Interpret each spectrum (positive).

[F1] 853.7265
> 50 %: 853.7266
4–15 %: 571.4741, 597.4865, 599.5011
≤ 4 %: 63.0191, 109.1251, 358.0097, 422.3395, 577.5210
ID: Ion C53H98NaO6+, likely [M+Na]+ of C53H98O6; structure open.
Fragment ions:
- 853.7266: precursor
- 599.5011: C37H68NaO4+
- 597.4865: C37H66NaO4+
- 577.5210: C37H69O4+
- 571.4741: C37H63O4+
- 422.3395: C26H46O4+•

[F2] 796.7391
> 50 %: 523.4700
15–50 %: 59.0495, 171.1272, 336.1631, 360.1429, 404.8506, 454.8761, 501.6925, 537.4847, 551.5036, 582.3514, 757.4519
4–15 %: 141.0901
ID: [M+NH4]+ of TG 46:0, C49H94O6 (rule-based lipid annotation).
Fragment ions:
- 551.5036: C35H67O4+
- 59.0495: C3H7O+

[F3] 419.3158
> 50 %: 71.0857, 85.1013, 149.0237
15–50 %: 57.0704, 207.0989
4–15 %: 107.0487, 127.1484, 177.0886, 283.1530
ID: Formula C26H42O4 ([M+H]+), rings plus double bonds: 6. No structure assigned.
Fragment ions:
- 149.0237: C8H5O3+
- 127.1484: C9H19+
- 107.0487: C7H7O+
- 85.1013: C6H13+
- 71.0857: C5H11+
- 57.0704: C4H9+

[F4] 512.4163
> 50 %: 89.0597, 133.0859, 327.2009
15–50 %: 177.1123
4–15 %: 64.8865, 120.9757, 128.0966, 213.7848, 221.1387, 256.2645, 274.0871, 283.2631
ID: Ion C26H58NO8+, likely [M+NH4]+ of C26H54O8; structure open. Likely class: Organooxygen compounds.
Possible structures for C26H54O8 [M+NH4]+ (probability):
- Dodecylheptaglycol, CCCCCCCCCCCCOCCOCCOCCOCCOCCOCCOCCO 0.30
- CCCCCCCCCCC(C)OCCOCCOCCOCCOCCOCCOCCO (in silico) 0.05
- not listed 0.65
Fragment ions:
- 327.2009: C14H31O8+
- 256.2645: C16H34NO+
- 221.1387: C10H21O5+
- 177.1123: C8H17O4+
- 133.0859: C6H13O3+
- 89.0597: C4H9O2+

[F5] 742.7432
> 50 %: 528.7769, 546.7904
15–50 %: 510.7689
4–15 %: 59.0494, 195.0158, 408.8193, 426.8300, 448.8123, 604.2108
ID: Unknown.

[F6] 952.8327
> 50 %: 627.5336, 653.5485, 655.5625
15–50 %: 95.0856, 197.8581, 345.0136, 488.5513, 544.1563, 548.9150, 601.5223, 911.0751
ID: triacylglycerol; TG 58:6; C61H106O6; [M+NH4]+.
Fragment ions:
- 653.5485: C43H73O4+
- 627.5336: C41H71O4+
- 601.5223: C39H69O4+
- 95.0856: C7H11+

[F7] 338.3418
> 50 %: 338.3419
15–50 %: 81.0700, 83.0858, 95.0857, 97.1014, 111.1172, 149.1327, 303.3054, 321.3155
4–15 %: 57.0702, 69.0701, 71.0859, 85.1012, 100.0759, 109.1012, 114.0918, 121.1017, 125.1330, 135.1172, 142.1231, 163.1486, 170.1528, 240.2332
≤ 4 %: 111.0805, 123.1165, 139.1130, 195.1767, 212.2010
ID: C22H43NO, seen as [M+H]+: FA 22:1 amide.
Fragment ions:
- 338.3419: precursor
- 321.3155: C22H41O+
- 303.3054: C22H39+
- 240.2332: C15H30NO+
- 212.2010: C13H26NO+
- 163.1486: C12H19+
- 149.1327: C11H17+
- 142.1231: C8H16NO+
- 135.1172: C10H15+
- 125.1330: C9H17+
- 123.1165: C9H15+
- 121.1017: C9H13+
- 114.0918: C6H12NO+
- 111.1172: C8H15+
- 111.0805: C7H11O+
- 109.1012: C8H13+
- 100.0759: C5H10NO+
- 97.1014: C7H13+
- 95.0857: C7H11+
- 85.1012: C6H13+
- 83.0858: C6H11+
- 81.0700: C6H9+
- 71.0859: C5H11+
- 69.0701: C5H9+
- 57.0702: C4H9+

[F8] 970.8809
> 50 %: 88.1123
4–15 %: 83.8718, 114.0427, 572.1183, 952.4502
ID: Ion formula C62H116NO6+; adduct and structure open. Likely class: Glycerolipids.

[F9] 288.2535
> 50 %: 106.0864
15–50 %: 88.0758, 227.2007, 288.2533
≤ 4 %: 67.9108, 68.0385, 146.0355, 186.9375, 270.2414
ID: Lauryl diethanolamide, CCCCCCCCCCCC(=O)N(CCO)CCO or a close isomer (C16H33NO3, [M+H]+). Likely class: Fatty Acyls.
Possible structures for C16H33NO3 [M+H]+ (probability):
- Lauryl diethanolamide, CCCCCCCCCCCC(=O)N(CCO)CCO 0.16
- not listed 0.84
Fragment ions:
- 288.2533: precursor
- 227.2007: C14H27O2+
- 106.0864: C4H12NO2+
- 88.0758: C4H10NO+

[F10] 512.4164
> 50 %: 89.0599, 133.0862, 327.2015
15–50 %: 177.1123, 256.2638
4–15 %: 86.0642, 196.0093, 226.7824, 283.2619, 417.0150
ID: Ion formula C26H58NO8+; adduct and structure open. Likely class: Organooxygen compounds.
Fragment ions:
- 327.2015: C14H31O8+
- 256.2638: C16H34NO+
- 177.1123: C8H17O4+
- 133.0862: C6H13O3+
- 89.0599: C4H9O2+

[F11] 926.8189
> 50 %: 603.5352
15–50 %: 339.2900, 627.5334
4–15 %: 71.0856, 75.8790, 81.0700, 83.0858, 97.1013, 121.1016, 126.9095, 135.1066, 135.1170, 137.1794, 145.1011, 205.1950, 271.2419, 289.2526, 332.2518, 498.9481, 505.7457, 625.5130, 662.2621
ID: [M+NH4]+ of TG 56:5, C59H104O6 (rule-based lipid annotation).
Fragment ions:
- 627.5334: C41H71O4+
- 603.5352: C39H71O4+
- 339.2900: C21H39O3+
- 289.2526: C20H33O+
- 271.2419: C20H31+
- 205.1950: C15H25+
- 145.1011: C11H13+
- 135.1170: C10H15+
- 121.1016: C9H13+
- 97.1013: C7H13+
- 83.0858: C6H11+
- 81.0700: C6H9+
- 71.0856: C5H11+

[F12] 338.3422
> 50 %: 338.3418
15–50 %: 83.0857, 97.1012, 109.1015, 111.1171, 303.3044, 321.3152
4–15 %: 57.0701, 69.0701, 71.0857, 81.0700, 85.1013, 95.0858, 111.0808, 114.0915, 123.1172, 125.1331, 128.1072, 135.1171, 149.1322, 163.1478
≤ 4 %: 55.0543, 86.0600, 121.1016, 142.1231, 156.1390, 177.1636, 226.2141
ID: Ion C22H44NO+, likely [M+H]+ of C22H43NO; structure open. Likely class: Fatty Acyls.
Fragment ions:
- 338.3418: precursor
- 321.3152: C22H41O+
- 303.3044: C22H39+
- 177.1636: C13H21+
- 163.1478: C12H19+
- 156.1390: C9H18NO+
- 149.1322: C11H17+
- 142.1231: C8H16NO+
- 135.1171: C10H15+
- 128.1072: C7H14NO+
- 125.1331: C9H17+
- 123.1172: C9H15+
- 121.1016: C9H13+
- 114.0915: C6H12NO+
- 111.1171: C8H15+
- 111.0808: C7H11O+
- 109.1015: C8H13+
- 97.1012: C7H13+
- 95.0858: C7H11+
- 86.0600: C4H8NO+
- 85.1013: C6H13+
- 83.0857: C6H11+
- 81.0700: C6H9+
- 71.0857: C5H11+
- 69.0701: C5H9+
- 57.0701: C4H9+
- 55.0543: C4H7+

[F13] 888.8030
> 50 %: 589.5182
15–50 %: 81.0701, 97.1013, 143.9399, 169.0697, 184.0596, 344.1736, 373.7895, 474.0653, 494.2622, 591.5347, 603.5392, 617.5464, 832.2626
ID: triacylglycerol; TG 53:3; C56H102O6; [M+NH4]+.
Fragment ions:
- 591.5347: C38H71O4+
- 589.5182: C38H69O4+
- 97.1013: C7H13+
- 81.0701: C6H9+

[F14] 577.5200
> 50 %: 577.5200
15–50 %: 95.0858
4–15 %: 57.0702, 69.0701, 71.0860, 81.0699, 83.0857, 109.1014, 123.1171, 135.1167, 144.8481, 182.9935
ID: Ion formula C37H69O4+; adduct and structure open. Likely class: Glycerolipids.
Fragment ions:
- 577.5200: precursor
- 135.1167: C10H15+
- 123.1171: C9H15+
- 109.1014: C8H13+
- 95.0858: C7H11+
- 83.0857: C6H11+
- 81.0699: C6H9+
- 71.0860: C5H11+
- 69.0701: C5H9+
- 57.0702: C4H9+

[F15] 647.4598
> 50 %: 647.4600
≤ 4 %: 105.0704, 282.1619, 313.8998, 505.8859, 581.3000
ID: Unknown.

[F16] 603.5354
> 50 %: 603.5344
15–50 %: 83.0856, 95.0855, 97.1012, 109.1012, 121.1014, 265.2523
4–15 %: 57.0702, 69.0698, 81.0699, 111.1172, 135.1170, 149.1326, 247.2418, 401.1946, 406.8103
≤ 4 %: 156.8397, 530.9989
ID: Ion formula C39H71O4+; adduct and structure open.
Fragment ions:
- 603.5344: precursor
- 265.2523: C18H33O+
- 247.2418: C18H31+
- 149.1326: C11H17+
- 135.1170: C10H15+
- 121.1014: C9H13+
- 111.1172: C8H15+
- 109.1012: C8H13+
- 97.1012: C7H13+
- 95.0855: C7H11+
- 83.0856: C6H11+
- 81.0699: C6H9+
- 69.0698: C5H9+
- 57.0702: C4H9+

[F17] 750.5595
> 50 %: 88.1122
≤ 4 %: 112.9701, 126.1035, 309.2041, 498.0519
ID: Not annotated.

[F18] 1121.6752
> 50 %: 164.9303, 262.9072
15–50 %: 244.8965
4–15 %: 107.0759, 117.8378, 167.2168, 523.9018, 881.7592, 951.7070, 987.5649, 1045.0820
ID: Unassigned.

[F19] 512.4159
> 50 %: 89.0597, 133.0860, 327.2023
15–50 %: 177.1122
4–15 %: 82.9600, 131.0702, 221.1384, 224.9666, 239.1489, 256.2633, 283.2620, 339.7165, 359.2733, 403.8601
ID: Ion C26H58NO8+, likely [M+NH4]+ of C26H54O8; structure open. Likely class: Organooxygen compounds.
Possible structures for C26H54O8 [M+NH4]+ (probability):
- Dodecylheptaglycol, CCCCCCCCCCCCOCCOCCOCCOCCOCCOCCOCCO 0.30
- CCCCCCCCCCC(C)OCCOCCOCCOCCOCCOCCOCCO (in silico) 0.05
- not listed 0.65
Fragment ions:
- 327.2023: C14H31O8+
- 256.2633: C16H34NO+
- 239.1489: C10H23O6+
- 221.1384: C10H21O5+
- 177.1122: C8H17O4+
- 133.0860: C6H13O3+
- 131.0702: C6H11O3+
- 89.0597: C4H9O2+

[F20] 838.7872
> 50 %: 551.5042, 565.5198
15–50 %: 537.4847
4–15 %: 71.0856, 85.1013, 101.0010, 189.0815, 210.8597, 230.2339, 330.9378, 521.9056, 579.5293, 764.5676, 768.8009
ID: Level 3: TG 49:0 | C52H100O6 | [M+NH4]+. Only the total of carbons and double bonds is known.
Fragment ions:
- 565.5198: C36H69O4+
- 551.5042: C35H67O4+
- 85.1013: C6H13+
- 71.0856: C5H11+

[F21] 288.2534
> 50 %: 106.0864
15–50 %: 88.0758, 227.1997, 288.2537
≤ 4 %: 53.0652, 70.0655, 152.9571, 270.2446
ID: Putatively Lauryl diethanolamide (C16H33NO3, [M+H]+): CCCCCCCCCCCC(=O)N(CCO)CCO Branching and double-bond position are not determined by this spectrum.
Fragment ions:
- 288.2537: precursor
- 106.0864: C4H12NO2+
- 88.0758: C4H10NO+
- 70.0655: C4H8N+

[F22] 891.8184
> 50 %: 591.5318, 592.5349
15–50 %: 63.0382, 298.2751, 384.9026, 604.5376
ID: No annotation.

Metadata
Organism: Homo sapiens
Acquired on: Thermo Q Exactive Orbitrap
This injection: strain: LNCaP AI; material: LNCaP AI cells; method: positive polarity, reversed-phase C18; extract: butanol-methanol (1:1); chromatography: Reversed phase; Acquity CSH C18 (100 x 2.1mm, 1.7um)
Project: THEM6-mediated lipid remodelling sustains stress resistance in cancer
